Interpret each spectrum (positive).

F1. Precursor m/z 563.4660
57.070 5 C4H9+
100.942 4
111.044 7 C6H7O2+
129.888 5
153.054 12 C8H9O3+
181.049 8 C9H9O4+
181.123 5 C11H17O2+
191.107 6 C12H15O2+
209.117 100 C12H17O3+
218.921 5
219.101 5 C13H15O3+
237.112 95 C13H17O4+
237.134 8
293.173 7
304.340 5
Result: Composition C35H63O5+; not identified further. Retention time: 8.2 min.

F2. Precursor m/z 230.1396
58.066 1
82.065 1 C5H8N+
107.061 2 C6H7N2+
124.087 2 C6H10N3+
147.092 1
148.087 23 C8H10N3+
172.088 2 C10H10N3+
184.206 1
189.114 13 C10H13N4+
213.114 2 C12H13N4+
230.141 100 C12H16N5+ precursor
Result: Composition C12H16N5+; not identified further. Likely class: Diazines. Retention time: 10.2 min.

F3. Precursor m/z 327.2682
67.055 14 C5H7+
81.070 22 C6H9+
93.070 25 C7H9+
95.086 38 C7H11+
107.086 49 C8H11+
109.101 88 C8H13+
119.086 33 C9H11+
121.101 85 C9H13+
123.117 28 C9H15+
133.101 41 C10H13+
135.117 21 C10H15+
145.101 15 C11H13+
147.117 23 C11H15+
149.133 19 C11H17+
159.117 17 C12H15+
161.133 21 C12H17+
163.112 16 C11H15O+
163.148 15 C12H19+
173.133 15 C13H17+
175.148 35 C13H19+
187.148 18 C14H19+
189.164 16 C14H21+
201.164 17 C15H21+
205.159 34 C14H21O+
219.174 14 C15H23O+
241.195 23 C18H25+
309.258 18 C23H33+
327.269 100 C23H35O+ precursor
Result: Composition C23H35O+; not identified further. Retention time: 7.3 min.

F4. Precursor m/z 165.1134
59.061 2
66.034 3 C4H4N+
83.061 61 C4H7N2+
107.060 2
123.092 5 C7H11N2+
124.087 29 C6H10N3+
125.071 2
147.092 3
148.087 53 C8H10N3+
165.114 100 C8H13N4+ precursor
Result: Composition C8H13N4+; not identified further. Retention time: 10.2 min.

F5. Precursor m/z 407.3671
81.070 17 C6H9+
95.086 39 C7H11+
107.086 18 C8H11+
109.101 31 C8H13+
119.086 15 C9H11+
121.101 23 C9H13+
123.117 21 C9H15+
133.101 12 C10H13+
135.117 22 C10H15+
137.133 13 C10H17+
147.117 15 C11H15+
149.132 22 C11H17+
159.117 11 C12H15+
161.133 16 C12H17+
163.149 13 C12H19+
173.132 10 C13H17+
175.148 12 C13H19+
177.164 17 C13H21+
187.148 13 C14H19+
189.164 13 C14H21+
191.180 12 C14H23+
201.164 13 C15H21+
203.179 18 C15H23+
215.179 13 C16H23+
243.211 13 C18H27+
269.227 15 C20H29+
271.242 11 C20H31+
407.368 100 C30H47+ precursor
Result: Composition C30H47+; not identified further. Retention time: 7.2 min.

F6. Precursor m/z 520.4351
57.070 20 C4H9+
71.086 5 C5H11+
85.101 5 C6H13+
149.060 20 C9H9O2+
177.055 100 C10H9O3+
204.759 4
213.077 4
225.807 5
233.116 8 C14H17O3+
293.804 4
347.970 4
411.345 4
430.310 4
Result: C32H58NO4+; most likely C32H54O4 as [M+NH4]+. No structure assigned. Retention time: 8.0 min.

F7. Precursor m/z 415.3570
57.070 3 C4H9+
69.070 4 C5H9+
71.086 5 C5H11+
81.070 12 C6H9+
83.086 4 C6H11+
85.101 2 C6H13+
95.086 13 C7H11+
97.101 5 C7H13+
107.086 4 C8H11+
109.101 6 C8H13+
111.117 2 C8H15+
119.086 2 C9H11+
121.101 3 C9H13+
123.117 3 C9H15+
133.101 3 C10H13+
135.117 3 C10H15+
137.132 2 C10H17+
145.101 3 C11H13+
147.117 4 C11H15+
149.133 2 C11H17+
157.101 4 C12H13+
159.117 5 C12H15+
163.112 2 C11H15O+
175.112 7 C12H15O+
253.196 2
379.335 7 C28H43+
397.347 9 C28H45O+
415.357 100 C28H47O2+ precursor
Result: Level 3: related to the [M+H-H2O]+ ion of cholestan-6-oxo-3,5-diol (LMST01010126), CC(C)CCCC(C)C1CCC2C3CC(=O)C4(O)CC(O)CCC4(C)C3CCC12C, with +CH2 (+14.0157 Da). That gives C28H47O2+. Likely change: one more CH2 (methylated form or homolog). The link is tentative. Retention time: 7.3 min.

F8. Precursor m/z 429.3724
57.071 7 C4H9+
69.070 8 C5H9+
81.070 15 C6H9+
83.086 7 C6H11+
89.949 6
93.070 9 C7H9+
95.086 22 C7H11+
97.065 25 C6H9O+
97.101 7 C7H13+
107.085 10 C8H11+
109.101 10 C8H13+
123.117 6 C9H15+
135.117 10 C10H15+
145.102 7 C11H13+
146.015 6
147.117 6 C11H15+
149.097 8
177.127 10 C12H17O+
178.860 6
185.045 7
271.207 9
393.352 11 C29H45+
411.363 18 C29H47O+
429.374 100 C29H49O2+ precursor
Result: Composition C29H49O2+; not identified further. Likely class: Steroids and steroid derivatives. Retention time: 7.3 min.

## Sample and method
Species: Homo sapiens
Acquired on: Q Exactive
Study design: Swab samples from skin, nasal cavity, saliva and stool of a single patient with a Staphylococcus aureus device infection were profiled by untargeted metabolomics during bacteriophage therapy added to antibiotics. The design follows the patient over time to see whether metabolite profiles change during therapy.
Extract: ethanol-water (1:1)
Material: nasal cavity swab
Time: day 11
Method: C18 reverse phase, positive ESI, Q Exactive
Clinical group: Staphylococcus aureus device infection
Treatment: bacteriophage therapy with antibiotics
Data set: Bacteriophage
